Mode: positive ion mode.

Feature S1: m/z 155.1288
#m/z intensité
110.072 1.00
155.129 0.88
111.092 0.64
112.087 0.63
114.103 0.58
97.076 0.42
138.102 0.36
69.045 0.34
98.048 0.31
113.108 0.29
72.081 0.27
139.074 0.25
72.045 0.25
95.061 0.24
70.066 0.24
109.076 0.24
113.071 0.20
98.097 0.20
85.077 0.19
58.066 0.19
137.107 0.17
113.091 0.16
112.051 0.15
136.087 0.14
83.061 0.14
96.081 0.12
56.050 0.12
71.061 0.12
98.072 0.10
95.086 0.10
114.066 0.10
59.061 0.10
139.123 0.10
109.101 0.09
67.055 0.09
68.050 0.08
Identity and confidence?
Composition C7H15N4+; not identified further. Eluted at 628 s.

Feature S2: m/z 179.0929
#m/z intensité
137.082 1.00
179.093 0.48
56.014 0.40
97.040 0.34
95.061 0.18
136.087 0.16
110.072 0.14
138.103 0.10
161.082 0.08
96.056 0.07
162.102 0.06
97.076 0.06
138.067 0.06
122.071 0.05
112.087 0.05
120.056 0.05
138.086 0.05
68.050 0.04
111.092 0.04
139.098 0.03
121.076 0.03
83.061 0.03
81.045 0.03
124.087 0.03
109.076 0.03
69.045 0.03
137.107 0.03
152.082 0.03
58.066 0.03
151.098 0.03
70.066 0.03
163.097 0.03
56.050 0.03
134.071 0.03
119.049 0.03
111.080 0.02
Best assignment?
Composition C8H11N4O+; not identified further. Eluted at 648 s.

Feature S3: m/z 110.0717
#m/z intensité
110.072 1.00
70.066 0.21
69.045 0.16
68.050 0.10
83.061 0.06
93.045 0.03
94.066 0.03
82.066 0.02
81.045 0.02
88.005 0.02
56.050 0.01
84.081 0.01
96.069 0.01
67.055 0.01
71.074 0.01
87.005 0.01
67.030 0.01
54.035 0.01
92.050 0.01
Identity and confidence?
Main product ions: 70.066 C4H8N+, 69.045 C3H5N2+. Composition C5H8N3+; not identified further. Eluted at 652 s.

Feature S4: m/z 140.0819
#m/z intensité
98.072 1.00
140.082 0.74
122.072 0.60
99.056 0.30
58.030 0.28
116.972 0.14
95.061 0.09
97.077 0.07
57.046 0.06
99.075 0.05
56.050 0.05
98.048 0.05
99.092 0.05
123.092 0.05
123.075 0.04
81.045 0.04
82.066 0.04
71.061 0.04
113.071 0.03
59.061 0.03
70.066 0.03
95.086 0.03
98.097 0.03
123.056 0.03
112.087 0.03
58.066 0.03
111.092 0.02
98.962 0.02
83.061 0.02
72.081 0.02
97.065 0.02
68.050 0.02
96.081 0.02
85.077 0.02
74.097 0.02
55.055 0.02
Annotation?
Ion C6H10N3O+, likely [M+H]+ of C6H9N3O; structure open. Eluted at 652 s.

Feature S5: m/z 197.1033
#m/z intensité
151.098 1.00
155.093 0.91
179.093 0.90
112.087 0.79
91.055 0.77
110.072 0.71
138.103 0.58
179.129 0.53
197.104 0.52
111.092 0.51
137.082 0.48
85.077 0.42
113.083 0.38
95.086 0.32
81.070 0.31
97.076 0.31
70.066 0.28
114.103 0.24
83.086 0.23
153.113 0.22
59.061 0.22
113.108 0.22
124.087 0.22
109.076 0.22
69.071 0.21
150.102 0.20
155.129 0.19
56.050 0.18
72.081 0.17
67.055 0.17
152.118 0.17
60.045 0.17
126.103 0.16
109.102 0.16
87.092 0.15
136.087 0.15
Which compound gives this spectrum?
Ion C8H13N4O2+, likely [M+H]+ of C8H12N4O2; structure open. Eluted at 635 s.

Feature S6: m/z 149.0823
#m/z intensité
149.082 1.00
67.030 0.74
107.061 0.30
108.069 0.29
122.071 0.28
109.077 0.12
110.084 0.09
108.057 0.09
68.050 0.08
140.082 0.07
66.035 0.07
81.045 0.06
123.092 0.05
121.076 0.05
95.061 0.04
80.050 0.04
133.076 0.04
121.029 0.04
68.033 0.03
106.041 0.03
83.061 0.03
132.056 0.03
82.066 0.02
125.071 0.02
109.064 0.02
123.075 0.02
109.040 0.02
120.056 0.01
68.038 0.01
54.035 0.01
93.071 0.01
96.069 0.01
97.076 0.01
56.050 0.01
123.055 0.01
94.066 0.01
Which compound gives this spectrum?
Main product ions: 122.071 C6H8N3+, 109.077 C6H9N2+, 107.061 C6H7N2+, 67.030 C3H3N2+. Composition C7H9N4+; not identified further. Eluted at 649 s.

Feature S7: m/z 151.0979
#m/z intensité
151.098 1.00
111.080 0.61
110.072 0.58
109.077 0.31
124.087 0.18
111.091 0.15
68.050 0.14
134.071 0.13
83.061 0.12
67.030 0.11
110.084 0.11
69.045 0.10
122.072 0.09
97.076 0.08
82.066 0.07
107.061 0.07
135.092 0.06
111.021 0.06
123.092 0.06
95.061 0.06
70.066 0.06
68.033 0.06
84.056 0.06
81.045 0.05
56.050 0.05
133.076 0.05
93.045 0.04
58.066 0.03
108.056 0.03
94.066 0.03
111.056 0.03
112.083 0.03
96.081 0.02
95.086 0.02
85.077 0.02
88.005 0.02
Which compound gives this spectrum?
Composition C7H11N4+; not identified further. Eluted at 624 s.

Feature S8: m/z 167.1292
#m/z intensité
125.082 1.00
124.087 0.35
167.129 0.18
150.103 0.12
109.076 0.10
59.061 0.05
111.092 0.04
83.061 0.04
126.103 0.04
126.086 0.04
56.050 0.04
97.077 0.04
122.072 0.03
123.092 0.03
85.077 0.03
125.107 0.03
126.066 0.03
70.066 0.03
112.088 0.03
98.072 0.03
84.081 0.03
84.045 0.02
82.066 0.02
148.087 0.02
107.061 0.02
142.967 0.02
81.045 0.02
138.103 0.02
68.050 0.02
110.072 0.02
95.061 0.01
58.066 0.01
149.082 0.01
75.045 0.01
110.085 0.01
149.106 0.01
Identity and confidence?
Main product ions: 125.082 C5H9N4+, 124.087 C6H10N3+. Ion C8H15N4+, likely [M+H]+ of C8H14N4; structure open. Eluted at 619 s.

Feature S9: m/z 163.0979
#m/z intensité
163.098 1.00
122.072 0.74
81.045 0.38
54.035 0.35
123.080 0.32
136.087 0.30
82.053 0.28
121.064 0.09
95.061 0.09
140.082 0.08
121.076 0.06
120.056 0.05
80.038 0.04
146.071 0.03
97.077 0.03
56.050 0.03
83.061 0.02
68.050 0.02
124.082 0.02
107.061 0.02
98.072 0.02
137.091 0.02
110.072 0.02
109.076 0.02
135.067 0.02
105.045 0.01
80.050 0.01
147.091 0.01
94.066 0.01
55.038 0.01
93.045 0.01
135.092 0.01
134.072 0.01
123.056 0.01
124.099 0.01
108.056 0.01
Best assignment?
Composition C8H11N4+; not identified further. Eluted at 643 s.

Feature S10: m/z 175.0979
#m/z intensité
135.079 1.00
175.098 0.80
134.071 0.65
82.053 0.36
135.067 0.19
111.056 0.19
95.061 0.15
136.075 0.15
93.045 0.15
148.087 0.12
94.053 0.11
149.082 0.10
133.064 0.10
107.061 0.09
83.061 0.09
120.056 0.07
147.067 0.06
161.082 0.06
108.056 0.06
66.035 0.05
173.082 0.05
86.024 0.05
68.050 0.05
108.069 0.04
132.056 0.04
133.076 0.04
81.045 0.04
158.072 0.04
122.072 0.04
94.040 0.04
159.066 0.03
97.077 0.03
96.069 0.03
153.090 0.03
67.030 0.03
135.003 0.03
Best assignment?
Composition C9H11N4+; not identified further. Eluted at 640 s.

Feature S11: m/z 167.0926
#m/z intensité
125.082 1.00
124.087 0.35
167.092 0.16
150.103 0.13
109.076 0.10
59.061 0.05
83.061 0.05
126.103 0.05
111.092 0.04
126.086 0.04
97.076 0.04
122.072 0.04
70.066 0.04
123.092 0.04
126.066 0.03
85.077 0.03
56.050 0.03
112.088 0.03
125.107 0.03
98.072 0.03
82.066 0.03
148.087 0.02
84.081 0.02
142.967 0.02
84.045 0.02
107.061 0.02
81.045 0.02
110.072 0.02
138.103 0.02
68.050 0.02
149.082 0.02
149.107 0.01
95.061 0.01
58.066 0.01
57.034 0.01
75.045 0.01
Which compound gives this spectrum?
Main product ions: 125.082 C5H9N4+, 124.087 C6H10N3+, 109.076 C6H9N2+. Ion C7H11N4O+, likely [M+H]+ of C7H10N4O; structure open. Class: Organonitrogen compounds. Eluted at 621 s.
Ranked candidates for C7H10N4O [M+H]+: CC(=O)Nc1nc(C)nc(C)n1 (in silico) 6% | CC(=O)Nc1nnc(C)c(C)n1 (in silico) 5% | N-[6-(methylamino)pyrimidin-4-yl]acetamide, CNc1cc(NC(C)=O)ncn1 4% | something else 85%

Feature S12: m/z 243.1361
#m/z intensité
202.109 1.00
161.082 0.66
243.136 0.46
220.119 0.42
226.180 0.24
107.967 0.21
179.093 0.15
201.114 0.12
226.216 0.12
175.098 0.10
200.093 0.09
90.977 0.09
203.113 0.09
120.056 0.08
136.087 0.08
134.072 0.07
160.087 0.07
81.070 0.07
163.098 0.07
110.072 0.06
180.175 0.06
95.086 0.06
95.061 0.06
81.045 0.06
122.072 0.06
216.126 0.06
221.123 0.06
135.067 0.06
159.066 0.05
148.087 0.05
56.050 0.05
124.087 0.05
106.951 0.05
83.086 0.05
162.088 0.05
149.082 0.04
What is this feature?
Composition C12H15N6+; not identified further. This ion alone may not settle the call. Eluted at 633 s.

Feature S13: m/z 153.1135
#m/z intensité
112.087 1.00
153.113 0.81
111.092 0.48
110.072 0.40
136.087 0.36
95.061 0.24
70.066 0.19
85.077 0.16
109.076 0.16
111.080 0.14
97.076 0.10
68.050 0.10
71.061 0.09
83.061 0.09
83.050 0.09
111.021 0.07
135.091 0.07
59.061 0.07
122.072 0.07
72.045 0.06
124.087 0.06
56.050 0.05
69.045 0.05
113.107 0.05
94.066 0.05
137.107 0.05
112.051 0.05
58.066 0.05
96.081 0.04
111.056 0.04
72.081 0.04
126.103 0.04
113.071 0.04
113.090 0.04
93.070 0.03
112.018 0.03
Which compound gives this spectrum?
Peaks explained: 112.087 C5H10N3+, 111.092 C6H11N2+, 110.072 C5H8N3+. Composition C7H13N4+; not identified further. Eluted at 630 s.

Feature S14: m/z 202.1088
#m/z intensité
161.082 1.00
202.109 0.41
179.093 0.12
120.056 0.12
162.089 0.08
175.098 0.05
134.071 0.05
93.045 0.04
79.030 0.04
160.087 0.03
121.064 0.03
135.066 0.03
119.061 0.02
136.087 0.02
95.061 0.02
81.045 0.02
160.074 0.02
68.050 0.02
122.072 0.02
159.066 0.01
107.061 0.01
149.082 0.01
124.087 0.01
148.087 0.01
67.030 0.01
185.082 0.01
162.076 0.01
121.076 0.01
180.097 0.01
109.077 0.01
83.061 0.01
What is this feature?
Composition C10H12N5+; not identified further. Eluted at 649 s.

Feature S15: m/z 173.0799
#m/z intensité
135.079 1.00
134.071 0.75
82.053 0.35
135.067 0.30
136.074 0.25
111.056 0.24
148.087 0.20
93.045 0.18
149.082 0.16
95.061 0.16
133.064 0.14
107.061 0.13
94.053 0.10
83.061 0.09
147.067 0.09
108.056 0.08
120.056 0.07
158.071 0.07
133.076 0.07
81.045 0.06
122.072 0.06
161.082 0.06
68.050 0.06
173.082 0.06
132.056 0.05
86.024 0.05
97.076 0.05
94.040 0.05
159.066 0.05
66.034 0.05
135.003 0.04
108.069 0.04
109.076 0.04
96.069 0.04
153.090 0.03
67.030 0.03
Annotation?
Composition C7H10N4Na+; not identified further. This ion alone may not settle the call. Eluted at 628 s.

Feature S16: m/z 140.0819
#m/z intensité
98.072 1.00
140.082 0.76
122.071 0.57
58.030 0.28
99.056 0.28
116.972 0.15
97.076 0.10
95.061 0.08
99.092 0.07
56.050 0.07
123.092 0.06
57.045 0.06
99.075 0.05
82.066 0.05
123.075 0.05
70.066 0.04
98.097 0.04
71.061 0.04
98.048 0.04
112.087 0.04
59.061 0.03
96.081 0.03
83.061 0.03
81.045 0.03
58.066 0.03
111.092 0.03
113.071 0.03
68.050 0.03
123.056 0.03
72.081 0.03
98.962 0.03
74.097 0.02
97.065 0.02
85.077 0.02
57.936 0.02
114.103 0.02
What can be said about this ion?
Peaks explained: 122.071 C6H8N3+, 99.056 C4H7N2O+, 98.072 C4H8N3+, 58.030 C2H4NO+. Composition C6H10N3O+; not identified further. Eluted at 629 s.

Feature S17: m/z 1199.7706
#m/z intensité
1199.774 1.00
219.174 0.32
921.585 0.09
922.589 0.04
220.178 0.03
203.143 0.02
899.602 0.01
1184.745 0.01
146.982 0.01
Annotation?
Fragment formulas: 921.585 C56H82NaO9+, 219.174 C15H23O+, 203.143 C14H19O+. [M+Na]+ of C73H108O12: Antioxidant 1010, CC(C)(C)c1cc(CCC(=O)OCC(COC(=O)CCc2cc(C(C)(C)C)c(O)c(C(C)(C)C)c2)(COC(=O)CCc2cc(C(C)(C)C)c(O)c(C(C)(C)C)c2)COC(=O)CCc2cc(C(C)(C)C)c(O)c(C(C)(C)C)c2)cc(C(C)(C)C)c1O. Eluted at 641 s.
Ranked candidates for C73H108O12 [M+Na]+: Antioxidant 1010, CC(C)(C)c1cc(CCC(=O)OCC(COC(=O)CCc2cc(C(C)(C)C)c(O)c(C(C)(C)C)c2)(COC(=O)CCc2cc(C(C)(C)C)c(O)c(C(C)(C)C)c2)COC(=O)CCc2cc(C(C)(C)C)c(O)c(C(C)(C)C)c2)cc(C(C)(C)C)c1O 95% | something else 5%

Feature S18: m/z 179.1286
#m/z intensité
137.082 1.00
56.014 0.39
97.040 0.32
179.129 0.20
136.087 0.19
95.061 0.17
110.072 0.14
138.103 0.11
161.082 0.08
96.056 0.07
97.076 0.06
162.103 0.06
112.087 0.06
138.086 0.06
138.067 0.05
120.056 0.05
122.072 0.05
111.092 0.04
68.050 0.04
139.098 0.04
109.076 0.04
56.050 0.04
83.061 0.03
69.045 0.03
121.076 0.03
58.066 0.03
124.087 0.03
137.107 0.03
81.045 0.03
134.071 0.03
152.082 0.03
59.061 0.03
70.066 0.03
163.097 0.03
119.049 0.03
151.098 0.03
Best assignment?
Composition C9H15N4+; not identified further. Eluted at 645 s.

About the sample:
Acquired on: Q Exactive
Sample: method: polar-C18, positive PRM, Q Exactive Plus; run type: blank
Project: Massive UTEP BB Pos PRM 04192019
